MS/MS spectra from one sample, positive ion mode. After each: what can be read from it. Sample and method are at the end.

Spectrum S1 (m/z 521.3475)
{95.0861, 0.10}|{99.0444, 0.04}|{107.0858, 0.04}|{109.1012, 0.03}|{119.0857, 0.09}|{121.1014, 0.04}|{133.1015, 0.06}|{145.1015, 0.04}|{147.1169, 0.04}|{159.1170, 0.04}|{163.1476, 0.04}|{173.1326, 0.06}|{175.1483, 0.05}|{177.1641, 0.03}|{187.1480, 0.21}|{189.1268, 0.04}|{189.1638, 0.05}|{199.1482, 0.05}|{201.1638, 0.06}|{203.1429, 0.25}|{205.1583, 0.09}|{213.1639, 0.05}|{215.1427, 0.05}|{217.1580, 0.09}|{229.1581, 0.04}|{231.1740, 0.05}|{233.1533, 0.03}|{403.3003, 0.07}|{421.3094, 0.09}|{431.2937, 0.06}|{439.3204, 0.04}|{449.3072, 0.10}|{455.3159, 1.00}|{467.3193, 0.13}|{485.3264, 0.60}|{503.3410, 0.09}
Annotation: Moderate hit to Platicodigenin, CC1(C)CCC2(C(=O)O)C(O)CC3(C)C(=CCC4C5(C)CC(O)C(O)C(CO)(CO)C5CCC43C)C2C1; C30H48O7 as [M+H]+. The formula is firmer than the structure. tR 5.9 min.
Fragment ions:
  m/z 119.0857 C9H11+
  m/z 145.1015 C11H13+
  m/z 159.1170 C12H15+
  m/z 173.1326 C13H17+
  m/z 175.1483 C13H19+
  m/z 187.1480 C14H19+
  m/z 189.1268 C13H17O+
  m/z 189.1638 C14H21+
  m/z 199.1482 C15H19+
  m/z 201.1638 C15H21+
  m/z 203.1429 C14H19O+
  m/z 205.1583 C14H21O+
  m/z 213.1639 C16H21+
  m/z 215.1427 C15H19O+
  m/z 217.1580 C15H21O+
  m/z 229.1581 C16H21O+
  m/z 231.1740 C16H23O+
  m/z 233.1533 C15H21O2+
  m/z 403.3003 C29H39O+ (CH10O6 lost)
  m/z 421.3094 C29H41O2+ (CH8O5 lost)
  m/z 431.2937 C30H39O2+ (H10O5 lost)
  m/z 439.3204 C29H43O3+ (CH6O4 lost)
  m/z 449.3072 C30H41O3+ (H8O4 lost)
  m/z 455.3159 C29H43O4+ (CH6O3 lost)
  m/z 485.3264 C30H45O5+ (2 H2O lost)

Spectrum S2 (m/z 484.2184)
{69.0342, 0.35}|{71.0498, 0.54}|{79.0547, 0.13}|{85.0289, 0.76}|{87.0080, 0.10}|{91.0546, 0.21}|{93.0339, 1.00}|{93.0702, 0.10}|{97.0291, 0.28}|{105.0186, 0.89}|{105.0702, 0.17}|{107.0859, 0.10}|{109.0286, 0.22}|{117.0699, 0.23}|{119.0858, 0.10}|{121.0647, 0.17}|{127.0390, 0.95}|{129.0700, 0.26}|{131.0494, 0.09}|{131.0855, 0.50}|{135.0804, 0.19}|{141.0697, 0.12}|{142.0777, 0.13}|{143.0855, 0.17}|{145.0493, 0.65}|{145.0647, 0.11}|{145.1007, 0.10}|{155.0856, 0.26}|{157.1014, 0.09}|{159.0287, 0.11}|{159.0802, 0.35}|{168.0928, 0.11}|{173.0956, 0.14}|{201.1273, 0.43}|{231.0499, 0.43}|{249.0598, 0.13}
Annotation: C23H34NO10+; most likely C23H30O10 as [M+NH4]+. No structure assigned. (p = 0.99). tR 5.9 min.
Fragment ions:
  m/z 69.0342 C4H5O+
  m/z 71.0498 C4H7O+
  m/z 79.0547 C6H7+
  m/z 85.0289 C4H5O2+
  m/z 87.0080 C3H3O3+
  m/z 91.0546 C7H7+
  m/z 93.0339 C6H5O+
  m/z 93.0702 C7H9+
  m/z 97.0291 C5H5O2+
  m/z 105.0186 C3H5O4+
  m/z 105.0702 C8H9+
  m/z 107.0859 C8H11+
  m/z 109.0286 C6H5O2+
  m/z 117.0699 C9H9+
  m/z 119.0858 C9H11+
  m/z 121.0647 C8H9O+
  m/z 127.0390 C6H7O3+
  m/z 129.0700 C10H9+
  m/z 131.0494 C9H7O+
  m/z 131.0855 C10H11+
  m/z 135.0804 C9H11O+
  m/z 141.0697 C11H9+
  m/z 142.0777 C11H10+•
  m/z 143.0855 C11H11+
  m/z 145.0493 C6H9O4+
  m/z 145.0647 C10H9O+
  m/z 145.1007 C11H13+
  m/z 155.0856 C12H11+
  m/z 157.1014 C12H13+
  m/z 159.0287 C6H7O5+
  m/z 159.0802 C11H11O+
  m/z 168.0928 C13H12+•
  m/z 173.0956 C12H13O+
  m/z 201.1273 C14H17O+
  m/z 231.0499 C9H11O7+
  m/z 249.0598 C9H13O8+

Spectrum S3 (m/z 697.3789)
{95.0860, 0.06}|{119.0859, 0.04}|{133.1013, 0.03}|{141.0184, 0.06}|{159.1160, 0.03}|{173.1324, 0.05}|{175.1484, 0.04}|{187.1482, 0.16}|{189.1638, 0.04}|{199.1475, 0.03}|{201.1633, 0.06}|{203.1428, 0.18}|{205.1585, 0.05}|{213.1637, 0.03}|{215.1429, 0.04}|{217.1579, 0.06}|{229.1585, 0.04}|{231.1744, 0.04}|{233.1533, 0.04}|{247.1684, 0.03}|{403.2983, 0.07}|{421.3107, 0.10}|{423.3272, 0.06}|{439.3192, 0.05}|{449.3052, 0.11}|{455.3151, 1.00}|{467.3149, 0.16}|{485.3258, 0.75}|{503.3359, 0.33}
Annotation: C36H57O13+; most likely C36H56O13 as [M+H]+. No structure assigned. (p = 0.99). tR 6.0 min.
Fragment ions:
  m/z 95.0860 C7H11+
  m/z 119.0859 C9H11+
  m/z 141.0184 C6H5O4+
  m/z 173.1324 C13H17+
  m/z 175.1484 C13H19+
  m/z 187.1482 C14H19+
  m/z 189.1638 C14H21+
  m/z 201.1633 C15H21+
  m/z 203.1428 C14H19O+
  m/z 205.1585 C14H21O+
  m/z 217.1579 C15H21O+
  m/z 229.1585 C16H21O+
  m/z 233.1533 C15H21O2+
  m/z 421.3107 C29H41O2+
  m/z 423.3272 C29H43O2+
  m/z 439.3192 C29H43O3+
  m/z 455.3151 C29H43O4+
  m/z 467.3149 C30H43O4+
  m/z 485.3258 C30H45O5+
  m/z 503.3359 C30H47O6+ (C6H10O7 lost)

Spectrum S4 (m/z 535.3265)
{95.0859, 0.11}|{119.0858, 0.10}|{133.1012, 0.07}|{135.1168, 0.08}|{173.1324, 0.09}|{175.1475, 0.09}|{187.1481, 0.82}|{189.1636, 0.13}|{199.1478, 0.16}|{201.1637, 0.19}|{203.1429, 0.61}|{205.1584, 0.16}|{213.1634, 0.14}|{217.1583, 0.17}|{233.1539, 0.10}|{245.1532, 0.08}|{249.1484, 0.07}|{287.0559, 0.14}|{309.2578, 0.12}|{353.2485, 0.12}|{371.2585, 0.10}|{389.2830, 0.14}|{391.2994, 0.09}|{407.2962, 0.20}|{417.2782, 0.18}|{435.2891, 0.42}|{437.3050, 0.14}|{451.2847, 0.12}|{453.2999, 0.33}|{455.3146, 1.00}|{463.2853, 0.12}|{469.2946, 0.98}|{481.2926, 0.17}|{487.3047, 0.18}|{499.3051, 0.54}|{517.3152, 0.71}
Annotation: The ion is C30H47O8+. (p = 1.00). tR 6.1 min.
Fragment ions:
  m/z 95.0859 C7H11+
  m/z 119.0858 C9H11+
  m/z 133.1012 C10H13+
  m/z 135.1168 C10H15+
  m/z 173.1324 C13H17+
  m/z 175.1475 C13H19+
  m/z 187.1481 C14H19+
  m/z 189.1636 C14H21+
  m/z 199.1478 C15H19+
  m/z 201.1637 C15H21+
  m/z 203.1429 C14H19O+
  m/z 205.1584 C14H21O+
  m/z 213.1634 C16H21+
  m/z 217.1583 C15H21O+
  m/z 233.1539 C15H21O2+
  m/z 245.1532 C16H21O2+
  m/z 249.1484 C15H21O3+
  m/z 287.0559 C15H11O6+
  m/z 309.2578 C23H33+
  m/z 353.2485 C24H33O2+ (C6H14O6 lost)
  m/z 371.2585 C24H35O3+ (C6H12O5 lost)
  m/z 389.2830 C28H37O+ (C2H10O7 lost)
  m/z 391.2994 C28H39O+ (C2H8O7 lost)
  m/z 407.2962 C28H39O2+ (C2H8O6 lost)
  m/z 417.2782 C29H37O2+ (CH10O6 lost)
  m/z 435.2891 C29H39O3+ (CH8O5 lost)
  m/z 437.3050 C29H41O3+ (CH6O5 lost)
  m/z 451.2847 C29H39O4+ (CH8O4 lost)
  m/z 453.2999 C29H41O4+ (CH6O4 lost)
  m/z 455.3146 C29H43O4+ (CH4O4 lost)
  m/z 463.2853 C30H39O4+ (H8O4 lost)
  m/z 469.2946 C29H41O5+ (CH6O3 lost)
  m/z 481.2926 C30H41O5+ (3 H2O lost)
  m/z 487.3047 C29H43O6+ (CH4O2 lost)
  m/z 499.3051 C30H43O6+ (2 H2O lost)
  m/z 517.3152 C30H45O7+ (H2O lost)

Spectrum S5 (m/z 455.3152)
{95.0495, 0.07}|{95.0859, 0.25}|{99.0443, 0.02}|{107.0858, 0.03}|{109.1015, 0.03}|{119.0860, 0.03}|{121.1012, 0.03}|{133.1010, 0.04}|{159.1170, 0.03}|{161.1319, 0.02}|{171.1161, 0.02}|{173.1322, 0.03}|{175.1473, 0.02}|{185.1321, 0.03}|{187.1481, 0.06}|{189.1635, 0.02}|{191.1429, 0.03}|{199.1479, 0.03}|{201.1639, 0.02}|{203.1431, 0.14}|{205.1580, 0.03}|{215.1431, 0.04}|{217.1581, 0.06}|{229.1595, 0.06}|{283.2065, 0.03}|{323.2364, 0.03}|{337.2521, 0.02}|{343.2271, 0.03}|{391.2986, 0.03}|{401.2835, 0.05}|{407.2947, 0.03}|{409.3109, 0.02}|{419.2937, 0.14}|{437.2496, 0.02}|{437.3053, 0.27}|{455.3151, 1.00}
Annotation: The ion is C29H43O4+. (p = 0.96) Possibly an in-source product of S4. tR 6.1 min.
Fragment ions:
  m/z 95.0495 C6H7O+
  m/z 95.0859 C7H11+
  m/z 99.0443 C5H7O2+
  m/z 107.0858 C8H11+
  m/z 109.1015 C8H13+
  m/z 119.0860 C9H11+
  m/z 121.1012 C9H13+
  m/z 133.1010 C10H13+
  m/z 159.1170 C12H15+
  m/z 161.1319 C12H17+
  m/z 171.1161 C13H15+
  m/z 173.1322 C13H17+
  m/z 175.1473 C13H19+
  m/z 185.1321 C14H17+
  m/z 187.1481 C14H19+
  m/z 189.1635 C14H21+
  m/z 191.1429 C13H19O+
  m/z 199.1479 C15H19+
  m/z 201.1639 C15H21+
  m/z 203.1431 C14H19O+
  m/z 205.1580 C14H21O+
  m/z 215.1431 C15H19O+
  m/z 217.1581 C15H21O+
  m/z 229.1595 C16H21O+
  m/z 283.2065 C20H27O+ (C9H16O3 lost)
  m/z 323.2364 C23H31O+ (C6H12O3 lost)
  m/z 337.2521 C24H33O+ (C5H10O3 lost)
  m/z 343.2271 C22H31O3+ (C7H12O lost)
  m/z 391.2986 C28H39O+ (CH2O2 + H2O lost)
  m/z 401.2835 C29H37O+ (3 H2O lost)
  m/z 407.2947 C28H39O2+ (CH4O2 lost)
  m/z 409.3109 C28H41O2+ (CH2O2 lost)
  m/z 419.2937 C29H39O2+ (2 H2O lost)
  m/z 437.3053 C29H41O3+ (H2O lost)
  m/z 455.3151 precursor

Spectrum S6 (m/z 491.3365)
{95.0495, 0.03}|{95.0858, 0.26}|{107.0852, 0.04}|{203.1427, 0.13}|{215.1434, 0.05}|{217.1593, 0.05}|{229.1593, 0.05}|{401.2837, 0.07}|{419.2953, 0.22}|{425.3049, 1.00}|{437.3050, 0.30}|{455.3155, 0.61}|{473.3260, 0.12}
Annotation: The ion is C29H47O6+. Likely class: Steroids and steroid derivatives. (p = 0.99). tR 6.1 min.
Fragment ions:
  m/z 95.0858 C7H11+
  m/z 203.1427 C14H19O+
  m/z 215.1434 C15H19O+
  m/z 217.1593 C15H21O+
  m/z 229.1593 C16H21O+
  m/z 401.2837 C29H37O+ (H10O5 lost)
  m/z 419.2953 C29H39O2+ (H8O4 lost)
  m/z 425.3049 C28H41O3+ (CH6O3 lost)
  m/z 437.3050 C29H41O3+ (3 H2O lost)
  m/z 455.3155 C29H43O4+ (2 H2O lost)
  m/z 473.3260 C29H45O5+ (H2O lost)

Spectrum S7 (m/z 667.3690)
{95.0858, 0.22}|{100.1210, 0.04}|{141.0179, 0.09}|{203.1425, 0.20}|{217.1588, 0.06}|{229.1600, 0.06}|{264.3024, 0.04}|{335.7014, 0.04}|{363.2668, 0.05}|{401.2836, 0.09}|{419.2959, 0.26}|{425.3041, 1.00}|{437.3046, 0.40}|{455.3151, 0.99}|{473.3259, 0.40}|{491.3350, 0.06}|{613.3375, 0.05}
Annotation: The ion is C35H55O12+. (p = 0.98). tR 6.2 min.
Fragment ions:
  m/z 95.0858 C7H11+
  m/z 141.0179 C6H5O4+
  m/z 203.1425 C14H19O+
  m/z 217.1588 C15H21O+
  m/z 363.2668 C26H35O+
  m/z 425.3041 C28H41O3+
  m/z 437.3046 C29H41O3+
  m/z 455.3151 C29H43O4+
  m/z 473.3259 C29H45O5+ (C6H10O7 lost)
  m/z 491.3350 C29H47O6+ (C6H8O6 lost)
  m/z 613.3375 C35H49O9+ (3 H2O lost)

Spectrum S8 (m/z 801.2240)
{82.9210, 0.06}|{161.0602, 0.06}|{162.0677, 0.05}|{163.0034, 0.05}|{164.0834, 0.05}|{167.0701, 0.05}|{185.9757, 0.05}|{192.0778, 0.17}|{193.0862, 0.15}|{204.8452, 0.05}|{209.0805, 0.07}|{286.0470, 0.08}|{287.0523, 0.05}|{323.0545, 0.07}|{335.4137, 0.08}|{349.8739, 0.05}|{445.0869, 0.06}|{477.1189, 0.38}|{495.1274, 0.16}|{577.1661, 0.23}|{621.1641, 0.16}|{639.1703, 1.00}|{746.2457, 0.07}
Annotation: The ion is C38H41O19+. (p = 0.94). tR 6.2 min.
Fragment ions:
  m/z 161.0602 C10H9O2+
  m/z 167.0701 C9H11O3+
  m/z 192.0778 C11H12O3+•
  m/z 193.0862 C11H13O3+
  m/z 209.0805 C11H13O4+
  m/z 323.0545 C18H11O6+
  m/z 477.1189 C26H21O9+
  m/z 495.1274 C26H23O10+
  m/z 621.1641 C25H33O18+ (C13H8O lost)
  m/z 639.1703 C32H31O14+ (C6H10O5 lost)

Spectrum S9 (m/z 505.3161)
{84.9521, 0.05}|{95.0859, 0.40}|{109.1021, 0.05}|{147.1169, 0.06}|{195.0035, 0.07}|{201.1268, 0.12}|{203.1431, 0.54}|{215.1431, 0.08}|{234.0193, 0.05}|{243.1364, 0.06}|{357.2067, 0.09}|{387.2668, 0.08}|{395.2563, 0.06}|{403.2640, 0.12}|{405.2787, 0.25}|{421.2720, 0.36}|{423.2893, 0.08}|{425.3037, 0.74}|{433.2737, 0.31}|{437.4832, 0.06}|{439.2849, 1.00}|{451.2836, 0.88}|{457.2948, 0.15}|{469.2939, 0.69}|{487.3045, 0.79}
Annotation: The ion is C29H45O7+. (p = 0.99). tR 6.2 min.
Fragment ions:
  m/z 95.0859 C7H11+
  m/z 109.1021 C8H13+
  m/z 147.1169 C11H15+
  m/z 201.1268 C14H17O+
  m/z 203.1431 C14H19O+
  m/z 215.1431 C15H19O+
  m/z 357.2067 C22H29O4+ (C7H16O3 lost)
  m/z 387.2668 C28H35O+ (CH10O6 lost)
  m/z 395.2563 C26H35O3+ (C3H10O4 lost)
  m/z 403.2640 C28H35O2+ (CH10O5 lost)
  m/z 405.2787 C28H37O2+ (CH8O5 lost)
  m/z 421.2720 C28H37O3+ (CH8O4 lost)
  m/z 423.2893 C28H39O3+ (CH6O4 lost)
  m/z 425.3037 C28H41O3+ (CH4O4 lost)
  m/z 433.2737 C29H37O3+ (H8O4 lost)
  m/z 439.2849 C28H39O4+ (CH6O3 lost)
  m/z 451.2836 C29H39O4+ (3 H2O lost)
  m/z 457.2948 C28H41O5+ (CH4O2 lost)
  m/z 469.2939 C29H41O5+ (2 H2O lost)
  m/z 487.3045 C29H43O6+ (H2O lost)

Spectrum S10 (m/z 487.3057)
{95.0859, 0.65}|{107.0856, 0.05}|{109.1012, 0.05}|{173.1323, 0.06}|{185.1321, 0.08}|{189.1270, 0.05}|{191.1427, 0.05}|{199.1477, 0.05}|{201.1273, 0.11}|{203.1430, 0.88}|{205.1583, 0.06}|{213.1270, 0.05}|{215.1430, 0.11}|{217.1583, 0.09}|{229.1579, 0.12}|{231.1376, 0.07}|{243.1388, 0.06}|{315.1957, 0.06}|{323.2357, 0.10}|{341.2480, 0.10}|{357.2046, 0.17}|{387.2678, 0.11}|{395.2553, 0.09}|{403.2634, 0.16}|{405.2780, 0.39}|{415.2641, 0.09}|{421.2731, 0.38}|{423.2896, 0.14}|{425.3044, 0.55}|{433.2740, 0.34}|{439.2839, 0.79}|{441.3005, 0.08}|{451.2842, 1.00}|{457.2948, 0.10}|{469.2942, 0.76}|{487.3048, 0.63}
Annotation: The ion is C29H43O6+. (p = 1.00) May be an in-source fragment of S9. tR 6.2 min.
Fragment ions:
  m/z 95.0859 C7H11+
  m/z 107.0856 C8H11+
  m/z 109.1012 C8H13+
  m/z 173.1323 C13H17+
  m/z 185.1321 C14H17+
  m/z 189.1270 C13H17O+
  m/z 191.1427 C13H19O+
  m/z 199.1477 C15H19+
  m/z 201.1273 C14H17O+
  m/z 203.1430 C14H19O+
  m/z 205.1583 C14H21O+
  m/z 213.1270 C15H17O+
  m/z 215.1430 C15H19O+
  m/z 217.1583 C15H21O+
  m/z 229.1579 C16H21O+
  m/z 231.1376 C15H19O2+
  m/z 243.1388 C16H19O2+
  m/z 315.1957 C20H27O3+ (C9H16O3 lost)
  m/z 323.2357 C23H31O+ (C6H12O5 lost)
  m/z 341.2480 C23H33O2+ (C6H10O4 lost)
  m/z 357.2046 C22H29O4+ (C7H14O2 lost)
  m/z 387.2678 C28H35O+ (CH8O5 lost)
  m/z 403.2634 C28H35O2+ (CH8O4 lost)
  m/z 405.2780 C28H37O2+ (CH6O4 lost)
  m/z 415.2641 C29H35O2+ (H8O4 lost)
  m/z 421.2731 C28H37O3+ (CH6O3 lost)
  m/z 423.2896 C28H39O3+ (CH2O2 + H2O lost)
  m/z 425.3044 C28H41O3+ (CH2O3 lost)
  m/z 433.2740 C29H37O3+ (3 H2O lost)
  m/z 439.2839 C28H39O4+ (CH4O2 lost)
  m/z 441.3005 C28H41O4+ (CH2O2 lost)
  m/z 451.2842 C29H39O4+ (2 H2O lost)
  m/z 457.2948 C28H41O5+ (CH2O lost)
  m/z 469.2942 C29H41O5+ (H2O lost)
  m/z 487.3048 precursor

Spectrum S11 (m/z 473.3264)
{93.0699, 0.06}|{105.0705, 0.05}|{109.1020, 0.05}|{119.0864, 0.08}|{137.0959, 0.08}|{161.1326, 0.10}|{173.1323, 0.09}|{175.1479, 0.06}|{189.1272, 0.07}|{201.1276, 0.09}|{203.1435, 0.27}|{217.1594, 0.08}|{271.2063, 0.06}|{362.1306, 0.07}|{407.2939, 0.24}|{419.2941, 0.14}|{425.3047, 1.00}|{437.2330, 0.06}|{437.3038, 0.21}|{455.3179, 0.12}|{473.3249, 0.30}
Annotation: The ion is C29H45O5+. (p = 0.99). tR 6.3 min.
Fragment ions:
  m/z 93.0699 C7H9+
  m/z 105.0705 C8H9+
  m/z 109.1020 C8H13+
  m/z 119.0864 C9H11+
  m/z 137.0959 C9H13O+
  m/z 161.1326 C12H17+
  m/z 173.1323 C13H17+
  m/z 175.1479 C13H19+
  m/z 189.1272 C13H17O+
  m/z 201.1276 C14H17O+
  m/z 203.1435 C14H19O+
  m/z 217.1594 C15H21O+
  m/z 271.2063 C19H27O+
  m/z 407.2939 C28H39O2+ (CH6O3 lost)
  m/z 419.2941 C29H39O2+ (3 H2O lost)
  m/z 425.3047 C28H41O3+ (CH4O2 lost)
  m/z 437.3038 C29H41O3+ (2 H2O lost)
  m/z 473.3249 precursor

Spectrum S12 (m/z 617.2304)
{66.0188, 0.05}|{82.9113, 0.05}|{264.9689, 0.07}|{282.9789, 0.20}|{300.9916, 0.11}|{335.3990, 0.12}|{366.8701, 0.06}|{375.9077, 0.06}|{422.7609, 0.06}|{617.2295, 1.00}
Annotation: No annotation. tR 6.3 min.

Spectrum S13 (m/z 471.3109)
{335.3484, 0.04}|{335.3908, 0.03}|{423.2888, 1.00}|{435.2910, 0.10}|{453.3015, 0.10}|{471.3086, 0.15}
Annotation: The ion is C29H43O5+. (p = 0.99). tR 6.4 min.
Fragment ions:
  m/z 423.2888 C28H39O3+ (CH4O2 lost)
  m/z 435.2910 C29H39O3+ (2 H2O lost)
  m/z 453.3015 C29H41O4+ (H2O lost)
  m/z 471.3086 precursor

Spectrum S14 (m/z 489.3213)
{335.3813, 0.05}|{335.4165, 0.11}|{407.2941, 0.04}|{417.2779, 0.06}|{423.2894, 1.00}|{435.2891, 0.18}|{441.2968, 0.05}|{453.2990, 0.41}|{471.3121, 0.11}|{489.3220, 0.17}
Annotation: The ion is C29H45O6+. (p = 0.96). tR 6.4 min.
Fragment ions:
  m/z 417.2779 C29H37O2+ (H8O4 lost)
  m/z 423.2894 C28H39O3+ (CH6O3 lost)
  m/z 435.2891 C29H39O3+ (3 H2O lost)
  m/z 453.2990 C29H41O4+ (2 H2O lost)
  m/z 471.3121 C29H43O5+ (H2O lost)
  m/z 489.3220 precursor

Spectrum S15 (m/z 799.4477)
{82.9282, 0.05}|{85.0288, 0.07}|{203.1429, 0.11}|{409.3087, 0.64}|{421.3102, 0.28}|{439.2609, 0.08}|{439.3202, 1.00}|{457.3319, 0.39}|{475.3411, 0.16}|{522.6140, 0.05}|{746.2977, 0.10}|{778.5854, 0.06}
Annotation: C41H67O15+; most likely C41H66O15 as [M+H]+. No structure assigned. (p = 0.93). tR 6.5 min.
Fragment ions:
  m/z 85.0288 C4H5O2+
  m/z 203.1429 C14H19O+
  m/z 409.3087 C28H41O2+
  m/z 421.3102 C29H41O2+
  m/z 439.2609 C31H35O2+
  m/z 439.3202 C29H43O3+
  m/z 457.3319 C29H45O4+
  m/z 475.3411 C29H47O5+

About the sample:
Source: Platycodon grandiflorus
MS platform: Orbitrap Fusion
Sample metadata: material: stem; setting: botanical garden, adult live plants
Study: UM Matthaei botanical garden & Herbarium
